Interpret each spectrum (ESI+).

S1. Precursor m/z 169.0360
169.0346[999] precursor; 141.0406[884] C4H5N4O2+ (CO lost); 126.0295[423] C4H4N3O2+ (HNCO lost); 152.0089[319]; 70.0392[257]; 98.0354[108] C3H4N3O+ (C2HNO2 lost); 70.0648[75]; 151.0252[52] C5H3N4O2+ (H2O lost); 127.0329[39]
Interpretation: Putatively Uric acid (C5H4N4O3, [M+H]+): O=c1[nH]c(=O)c2[nH]c(=O)[nH]c2[nH]1. (Imidazopyrimidines). Eluted at 123 s.

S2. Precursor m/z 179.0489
76.0206[999] C2H6NS+ (C3H5NO3 lost); 116.0162[760] C4H6NOS+ (CH5NO2 lost); 58.9942[450] C2H3S+ (C3H8N2O3 lost); 76.0376[209]; 88.0199[82]; 86.9891[63] C3H3OS+ (C2H8N2O2 lost); 78.0142[50]; 117.0181[48]; 139.0363[43]
Interpretation: C5H10N2O3S, seen as [M+H]+. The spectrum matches Cys-gly, NC(CS)C(O)=NCC(=O)O (MSI level 2). (Organic acids and derivatives > Carboxylic acids and derivatives). Eluted at 121 s.

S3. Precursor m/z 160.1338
84.0443[999] C4H6NO+ (C4H12O lost); 116.0702[295] C5H10NO2+ (C3H8 lost); 56.0489[172] C3H6N+ (C5H12O2 lost); 60.0804[163] C3H10N+ (C5H8O2 lost); 101.0595[146] C5H9O2+ (C3H9N lost); 160.1329[145] precursor; 55.0540[90] C4H7+ (C4H11NO2 lost); 130.0501[79]; 83.0488[57] C5H7O+ (C3H11NO lost); 85.0479[40]
Interpretation: Ion formula C8H18NO2+; adduct and structure open. Confidence 1.00. Eluted at 100 s.

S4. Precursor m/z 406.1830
203.1019[999] C8H15N2O4+; 126.0543[807] C6H8NO2+; 116.0701[395] C5H10NO2+; 204.0856[383] C8H14NO5+; 138.0549[280] C7H8NO2+; 186.0777[274] C11H10N2O+•; 144.0656[273] C6H10NO3+; 84.0428[260]; 168.0638[226]; 204.1092[118]; 185.0938[108] C11H11N3+•; 187.0826[85]; 96.0453[77]; 205.0893[67]; 60.0442[65] C2H6NO+; 70.0270[51]; 97.0474[51]; 149.0627[50]
Interpretation: Likely formula C16H27N3O9 ([M+H]+, ion C16H28N3O9+). Confidence 0.93. Eluted at 120 s.
Possible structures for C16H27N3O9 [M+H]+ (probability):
  CC(=O)NC1C(OCC(N)C(=O)N2CCCC2C(=O)O)OC(CO)C(O)C1O (in silico), p=21%
  other, p=79%

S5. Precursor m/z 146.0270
100.0218[999] C4H6NS+ (CH2O2 lost); 84.0443[649] C4H6NO+ (CH2OS lost); 58.9944[393] C2H3S+ (C3H5NO2 lost); 87.0428[287]; 105.0005[212] C3H5O2S+ (C2H3N lost); 86.9893[130] C3H3OS+ (C2H5NO lost); 60.0821[103]; 56.0492[96] C3H6N+ (C2H2O2S lost); 55.0178[73] C3H3O+ (C2H5NOS lost); 102.0546[70] C4H8NO2+ (CS lost); 58.0657[69] C3H8N+ (C2O2S lost); 102.0163[69]; 85.0488[65]; 80.0471[54]; 85.0643[54]; 57.0322[53]; 72.0807[52]; 130.0477[49]
Interpretation: Ion formula C5H8NO2S+; adduct and structure open. Class: Carboxylic acids and derivatives. Possibly formed in the source. Confidence 1.00. Eluted at 89 s.

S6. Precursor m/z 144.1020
144.1023[999] precursor; 87.0442[440] C4H7O2+ (C3H7N lost); 60.0803[244] C3H10N+ (C4H4O2 lost); 58.0648[80] C3H8N+ (C4H6O2 lost); 84.0803[33] C5H10N+ (C2H4O2 lost); 84.0426[22]; 88.0427[20]; 86.0607[19] C4H8NO+ (C3H6O lost)
Interpretation: Ion formula C7H14NO2+; adduct and structure open. Confidence 0.98. Eluted at 86 s.
Possible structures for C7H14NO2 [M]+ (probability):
  2-(1-methylaziridin-1-ium-1-yl)ethyl acetate, CC(=O)OCC[N+]1(C)CC1, p=10%
  2-acetyloxyethenyl(trimethyl)azanium, CC(=O)OC=C[N+](C)(C)C, p=4%
  other, p=86%

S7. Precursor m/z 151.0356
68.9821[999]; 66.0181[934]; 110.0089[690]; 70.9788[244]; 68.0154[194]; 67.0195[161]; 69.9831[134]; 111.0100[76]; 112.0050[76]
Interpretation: Not annotated. Eluted at 61 s.

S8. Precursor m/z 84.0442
84.0437[999] precursor; 56.0496[48] C3H6N+ (CO lost); 57.0343[36] C3H5O+ (HCN lost); 69.0302[14]; 58.9937[7]
Interpretation: Ion formula C4H6NO+; adduct and structure open. Possibly formed in the source. Confidence 0.94. Eluted at 95 s.

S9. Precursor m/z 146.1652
72.0803[999] C4H10N+ (piece *CCCCN); 112.1119[166]; 84.0788[110]; 75.0917[100] C3H11N2+ (C4H9N lost); 100.9311[47]; 129.1408[41]
Interpretation: [M+H]+ of spermidine (C7H19N3); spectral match. NCCCCNCCCN. Belongs to Organonitrogen compounds. Eluted at 61 s.

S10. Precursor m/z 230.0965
127.0322[999] C5H7N2S+ (C4H9NO2 lost); 60.0805[302] C3H10N+ protonated trimethylamine; 186.1053[174] C8H16N3S+ (CO2 lost); 128.0343[108]; 230.0932[75] precursor; 118.0815[59]; 187.1103[55]; 69.0561[47]; 70.0649[46]; 129.0317[44]
Interpretation: Putatively Ergothioneine (C9H16N3O2S, [M]+): C[N+](C)(C)C(Cc1c[nH]c(=S)[nH]1)C(=O)O. Compound class: Organic acids and derivatives / Carboxylic acids and derivatives. Eluted at 85 s.

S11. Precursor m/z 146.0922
74.0234[999] C2H4NO2+ (C3H8N2 lost); 100.0215[856]; 84.0437[431] C4H6NO+ (CH6N2O lost); 86.0592[418] C4H8NO+ (CH4N2O lost); 87.0435[325] C4H7O2+ (CH5N3 lost); 146.0917[232] precursor; 60.0557[213]; 58.9940[211]; 68.9956[171]; 87.0076[126]; 104.0698[115] C4H10NO2+ (CH2N2 lost); 105.0016[114]; 84.0798[80]; 88.0490[65]; 101.0203[62]; 106.9970[60]; 61.0095[53]; 128.0813[47] C5H10N3O+ (H2O lost)
Interpretation: Likely formula C5H11N3O2 ([M+H]+, ion C5H12N3O2+). Class: Carboxylic acids and derivatives. Confidence 0.95. Eluted at 112 s.
Possible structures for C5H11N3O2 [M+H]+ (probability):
  4-guanidinobutanoic acid, NC(N)=NCCCC(=O)O, p=38%
  4-(hydrazinylmethylideneamino)butanoic acid, NN=CNCCCC(=O)O, p=3%
  other, p=59%

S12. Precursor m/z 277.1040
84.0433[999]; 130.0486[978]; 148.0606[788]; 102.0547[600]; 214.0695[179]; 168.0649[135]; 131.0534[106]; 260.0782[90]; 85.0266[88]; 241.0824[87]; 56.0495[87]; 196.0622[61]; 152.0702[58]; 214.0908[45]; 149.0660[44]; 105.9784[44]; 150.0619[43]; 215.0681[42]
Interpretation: No confident match or formula. Eluted at 89 s.

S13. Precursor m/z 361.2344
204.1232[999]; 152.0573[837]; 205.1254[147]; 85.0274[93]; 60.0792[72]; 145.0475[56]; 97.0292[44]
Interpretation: Unassigned. Eluted at 116 s.

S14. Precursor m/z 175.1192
70.0650[999] C4H8N+ (C2H7N3O2 lost); 60.0551[715]; 116.0694[185]; 130.0943[163]; 175.1185[125] precursor; 88.0753[54] C4H10NO+ (C2H5N3O lost); 71.0692[53]; 117.0707[49]; 77.9650[42]; 157.1093[42]
Interpretation: Level 2: Arginine | C6H14N4O2 | [M+H]+ | N=C(N)NCCCC(N)C(=O)O. Class: Organic acids and derivatives / Carboxylic acids and derivatives. Eluted at 78 s.

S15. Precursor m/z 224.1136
60.0442[999] C2H6NO+ (C6H12O5 lost); 182.1015[551] C6H16NO5+ (C2H2O lost); 111.0444[435] C6H7O2+ (C2H11NO4 lost); 206.1039[378]; 164.0901[350]; 110.0603[284] C6H8NO+ (C2H10O5 lost); 128.0686[272]; 146.0800[261] C6H12NO3+ (C2H6O3 lost); 81.0329[248] C5H5O+ (C3H13NO5 lost); 83.0477[219]; 56.0481[196]; 102.0554[181] C4H8NO2+ (C4H10O4 lost); 183.1048[179]; 55.0162[175]; 207.1049[174]; 114.0546[159] C5H8NO2+ (C3H10O4 lost); 129.0546[148] C6H9O3+ (C2H9NO3 lost); 74.0593[147] C3H8NO+ (C5H10O5 lost)
Interpretation: Likely formula C8H17NO6 ([M+H]+, ion C8H18NO6+). Class: Organooxygen compounds. Confidence 0.96. Eluted at 86 s.
Possible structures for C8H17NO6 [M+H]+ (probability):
  N-(1,3,4,5,6-pentahydroxyhexan-2-yl)acetamide, CC(=O)NC(CO)C(O)C(O)C(O)CO, p=45%
  N-[(2S,3R,4R,5R)-2,3,4,5,6-pentahydroxyhexyl]acetamide, CC(=O)NCC(O)C(O)C(O)C(O)CO, p=10%
  CC(=O)NC(CO)C(O)C(CO)OCO, p=4%
  other, p=41%

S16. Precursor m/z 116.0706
70.0650[999] C4H8N+ (CH2O2 lost); 59.0721[226]; 58.0639[84]; 116.0711[72] precursor; 71.0680[58]
Interpretation: Ion formula C5H10NO2+; adduct and structure open. Class: Carboxylic acids and derivatives. Possibly formed in the source. Confidence 1.00. Eluted at 80 s.

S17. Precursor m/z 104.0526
104.0526[999] precursor; 56.0491[689] C3H6N+ (CH4S lost); 61.0096[105] C2H5S+ (C2H5N lost); 57.0531[31]
Interpretation: Ion formula C4H10NS+; adduct and structure open. Possibly formed in the source. Confidence 1.00. Eluted at 115 s.

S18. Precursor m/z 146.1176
87.0436[999] C4H7O2+ (C3H9N lost); 84.0442[712] C4H6NO+ (C3H10O lost); 60.0808[449] C3H10N+ (C4H6O2 lost); 146.1176[285] precursor; 102.0532[169]; 88.0460[97]; 130.0475[54]; 104.0693[41]
Interpretation: Ion formula C7H16NO2+; adduct and structure open. Confidence 1.00. Eluted at 83 s.

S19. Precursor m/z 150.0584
56.0491[999] C3H6N+ (C2H6O2S lost); 61.0102[515] C2H5S+ (C3H7NO2 lost); 135.0296[284]; 104.0523[261] C4H10NS+ (CH2O2 lost); 133.0312[154] C5H9O2S+ (NH3 lost); 110.0349[149]; 102.0552[87] C4H8NO2+ (CH4S lost); 87.0255[67] C4H7S+ (CH5NO2 lost); 74.0234[62] C2H4NO2+ (C3H8S lost); 63.0027[56]; 74.0590[54] C3H8NO+ (C2H4OS lost)
Interpretation: [M+H]+, C5H11NO2S, CSCCC(N)C(=O)O, Methionine [level 2]. Belongs to Carboxylic acids and derivatives. Eluted at 114 s.

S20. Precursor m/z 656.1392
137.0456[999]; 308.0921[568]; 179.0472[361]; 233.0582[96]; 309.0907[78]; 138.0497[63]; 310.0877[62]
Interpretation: Unknown. Eluted at 118 s.

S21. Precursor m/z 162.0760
84.0440[999] C4H6NO+ (C2H6O3 lost); 116.0713[253] C5H10NO2+ (CH2O2 lost); 103.0380[242] C4H7O3+ (C2H5NO lost); 56.0489[233] C3H6N+ (C3H6O4 lost); 60.0802[189]; 130.0480[123]; 85.0270[78]; 85.0476[66]; 102.0914[57]; 102.0546[54] C4H8NO2+ (C2H4O2 lost); 145.0476[54]; 100.0190[48]
Interpretation: [M+H]+ of C6H11NO4. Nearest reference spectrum Glutamic acid gamma methyl ester, COC(=O)CCC(N)C(=O)O; the fit is partial, so an isomer is as likely. Eluted at 93 s.

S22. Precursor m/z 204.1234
85.0274[999] C4H5O2+ (C5H13NO2 lost); 60.0800[144] C3H10N+ (C6H8O4 lost); 204.1236[114] precursor; 145.0479[60]; 60.0421[51]; 144.0969[49]; 86.0298[49]
Interpretation: Ion formula probably C9H18NO4+. Another ion of the same compound would help confirm this. Confidence 0.89. Eluted at 109 s.

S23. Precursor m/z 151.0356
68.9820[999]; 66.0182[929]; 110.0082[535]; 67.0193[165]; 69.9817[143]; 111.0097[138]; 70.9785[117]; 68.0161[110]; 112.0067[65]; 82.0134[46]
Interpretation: Unassigned. Eluted at 61 s.

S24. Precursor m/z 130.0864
84.0439[999] C4H6NO+ (C2H6O lost); 84.0805[665] C5H10N+ (CH2O2 lost); 90.0542[264] C3H8NO2+ (C3H4 lost); 56.0494[106] C3H6N+ (C3H6O2 lost); 85.0837[78]; 130.0845[64]; 85.0478[42]; 74.0234[40] C2H4NO2+ (C4H8 lost)
Interpretation: Ion formula C6H12NO2+; adduct and structure open. Class: Carboxylic acids and derivatives. Confidence 1.00. Eluted at 101 s.

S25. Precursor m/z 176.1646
60.0805[999] C3H10N+ (C6H12O2 lost); 176.1647[816] precursor; 57.0325[571] C3H5O+ (C6H17NO lost); 99.0810[487] C6H11O+ (C3H11NO lost); 117.0555[341]; 89.0242[162]; 89.0598[82]; 90.0269[80]; 61.0285[76] C2H5O2+ (C7H17N lost); 85.0277[74]; 130.0303[70]; 74.0234[70]; 88.0196[70]; 160.0231[64]; 82.0717[61]; 132.0088[56]; 100.0178[48]
Interpretation: Ion formula C9H22NO2+; adduct and structure open. Confidence 0.92. Eluted at 88 s.
Possible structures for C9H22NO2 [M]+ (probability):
  CCC(O)CC(O)C[N+](C)(C)C (in silico), p=16%
  5,6-dihydroxyhexyl(trimethyl)azanium, C[N+](C)(C)CCCCC(O)CO, p=5%
  (2-hydroxy-3-propoxypropyl)-trimethylazanium, CCCOCC(O)C[N+](C)(C)C, p=3%
  other, p=76%

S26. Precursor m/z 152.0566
152.0564[999] precursor; 135.0304[399] C5H3N4O+ (NH3 lost); 110.0353[153] C4H4N3O+ (CH2N2 lost); 136.0324[116]; 82.0393[40] C3H4N3+ (C2H2N2O lost); 134.0454[24] C5H4N5+ (H2O lost); 71.0487[21]; 136.0895[21]; 110.1003[16]
Interpretation: Ion formula C5H6N5O+; adduct and structure open. Class: Imidazopyrimidines. Confidence 1.00. Eluted at 112 s.

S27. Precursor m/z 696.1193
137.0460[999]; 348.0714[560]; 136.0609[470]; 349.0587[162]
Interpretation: Unassigned. Eluted at 117 s.

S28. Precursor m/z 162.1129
162.1125[999] precursor; 103.0393[928] C4H7O3+ (C3H9N lost); 60.0810[662] C3H10N+ (C4H6O3 lost); 85.0280[252] C4H5O2+ (C3H11NO lost); 102.0914[210] C5H12NO+ (C2H4O2 lost); 57.0322[61]; 59.0738[60]
Interpretation: Ion formula C7H16NO3+; adduct and structure open. Class: Organonitrogen compounds. Confidence 1.00. Eluted at 78 s.

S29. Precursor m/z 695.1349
348.0715[999]; 136.0614[663] C5H6N5+; 349.0740[164]; 137.0454[77] C5H5N4O+; 137.0657[52]
Interpretation: Ion formula C20H29N10O14P2+; adduct and structure open. Class: Purine nucleotides. Confidence 0.98. Eluted at 114 s.

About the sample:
Species: Homo sapiens
MS platform: 6545 Q-TOF LC/MS
This injection: strain: A549; material: lung cancer cell lysate
Title: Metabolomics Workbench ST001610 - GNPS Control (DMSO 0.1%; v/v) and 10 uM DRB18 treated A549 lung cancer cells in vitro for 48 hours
